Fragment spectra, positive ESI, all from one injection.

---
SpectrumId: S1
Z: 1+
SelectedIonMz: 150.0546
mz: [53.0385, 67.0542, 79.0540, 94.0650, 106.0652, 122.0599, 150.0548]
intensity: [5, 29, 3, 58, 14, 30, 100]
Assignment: The ion is C8H8NO2+. Likely class: Pyridines and derivatives. Estimated probability 1.00. Observed at 1.0 min. Collision energy 50.
Annotated peaks: 53.0385 = C4H5+ loss of C4H3NO2 | 67.0542 = C5H7+ loss of C3HNO2 | 79.0540 = C6H7+ loss of C2HNO2 | 94.0650 = C6H8N+ loss of C2O2 | 106.0652 = C7H8N+ loss of CO2 | 122.0599 = C7H8NO+ loss of CO | 150.0548 = precursor

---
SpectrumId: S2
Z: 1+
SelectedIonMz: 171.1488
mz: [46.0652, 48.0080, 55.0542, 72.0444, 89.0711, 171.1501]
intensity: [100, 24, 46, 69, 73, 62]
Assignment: Ion C9H19N2O+, likely [M+H]+ of C9H18N2O; structure open. Estimated probability 0.99. Observed at 1.0 min. Collision energy 50.
Chance of each structure for C9H18N2O [M+H]+: 3-Cyclohexyl-1,1-dimethylurea, CN(C)C(=O)NC1CCCCC1: 0.19 | something else: 0.81
Annotated peaks: 46.0652 = C2H8N+ loss of C7H11NO | 55.0542 = C4H7+ loss of C5H12N2O | 72.0444 = C3H6NO+ loss of C6H13N | 89.0711 = C3H9N2O+ loss of C6H10 | 171.1501 = precursor

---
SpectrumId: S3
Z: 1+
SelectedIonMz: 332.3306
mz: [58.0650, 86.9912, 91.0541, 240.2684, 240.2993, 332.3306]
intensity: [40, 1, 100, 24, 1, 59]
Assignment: The ion is C23H42N+. Estimated probability 1.00. Observed at 1.0 min. Collision energy 50.
Annotated peaks: 58.0650 = C3H8N+ | 91.0541 = C7H7+ | 240.2684 = C16H34N+ loss of C7H8 | 332.3306 = precursor

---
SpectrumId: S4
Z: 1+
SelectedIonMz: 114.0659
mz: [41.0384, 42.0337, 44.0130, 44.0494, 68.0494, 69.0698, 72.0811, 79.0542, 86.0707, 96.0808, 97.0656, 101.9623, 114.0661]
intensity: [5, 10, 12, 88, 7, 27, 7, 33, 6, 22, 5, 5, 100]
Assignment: Ion C4H8N3O+, likely [M+H]+ of C4H7N3O; structure open. Estimated probability 0.98. Observed at 1.0 min. Collision energy 50.
Chance of each structure for C4H7N3O [M+H]+: Creatinine, CN1CC(=O)NC1=N: 0.49 | something else: 0.51
Annotated peaks: 41.0384 = C3H5+ loss of CH3N3O | 42.0337 = C2H4N+ loss of C2H4N2O | 44.0130 = CH2NO+ loss of C3H6N2 | 44.0494 = C2H6N+ loss of C2H2N2O | 86.0707 = C3H8N3+ loss of CO | 114.0661 = precursor

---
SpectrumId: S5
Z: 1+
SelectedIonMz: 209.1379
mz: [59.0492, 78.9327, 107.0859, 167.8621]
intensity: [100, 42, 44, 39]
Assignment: The ion is C9H21O5+. Estimated probability 0.99. Observed at 1.0 min. Collision energy 50.
Chance of each structure for C9H20O5 [M+H]+: COCCOCCOCCOCCO: 0.35 | something else: 0.65
Annotated peaks: 59.0492 = C3H7O+ loss of C6H14O4 | 107.0859 = C8H11+ loss of CH10O5

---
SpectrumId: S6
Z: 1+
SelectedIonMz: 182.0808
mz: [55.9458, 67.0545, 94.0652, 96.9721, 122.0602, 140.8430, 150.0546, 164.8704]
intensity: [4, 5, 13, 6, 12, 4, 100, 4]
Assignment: Ion C9H12NO3+, likely [M+H]+ of C9H11NO3; structure open. Estimated probability 0.98. Observed at 1.0 min. Collision energy 50.
Chance of each structure for C9H11NO3 [M+H]+: 3-hydroxy-5-(methoxymethyl)-2-methylpyridine-4-carbaldehyde, COCc1cnc(C)c(O)c1C=O: 0.13 | 1-methoxy-6-methyl-1,3-dihydrofuro[3,4-c]pyridin-7-ol, COC1OCc2cnc(C)c(O)c21: 0.07 | something else: 0.80
Annotated peaks: 67.0545 = C5H7+ loss of C4H5NO3 | 94.0652 = C6H8N+ loss of C3H4O3 | 122.0602 = C7H8NO+ loss of C2H4O2 | 150.0546 = C8H8NO2+ loss of CH4O

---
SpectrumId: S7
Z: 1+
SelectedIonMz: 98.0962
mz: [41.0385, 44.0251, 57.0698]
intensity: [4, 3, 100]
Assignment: The ion is C6H12N+. Estimated probability 0.99. Observed at 1.0 min. Collision energy 50.
Annotated peaks: 41.0385 = C3H5+ loss of C3H7N | 57.0698 = C4H9+ loss of C2H3N

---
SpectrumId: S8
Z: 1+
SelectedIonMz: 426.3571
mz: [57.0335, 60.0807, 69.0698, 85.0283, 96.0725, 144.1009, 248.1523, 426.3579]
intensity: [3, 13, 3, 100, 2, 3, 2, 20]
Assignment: The ion is C25H48NO4+. Estimated probability 1.00. Observed at 1.0 min. Collision energy 50.
Annotated peaks: 60.0807 = C3H10N+ | 85.0283 = C4H5O2+ | 426.3579 = precursor

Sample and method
Acquired on: Thermo Orbitrap Exploris 240
Run type: pooled QC
This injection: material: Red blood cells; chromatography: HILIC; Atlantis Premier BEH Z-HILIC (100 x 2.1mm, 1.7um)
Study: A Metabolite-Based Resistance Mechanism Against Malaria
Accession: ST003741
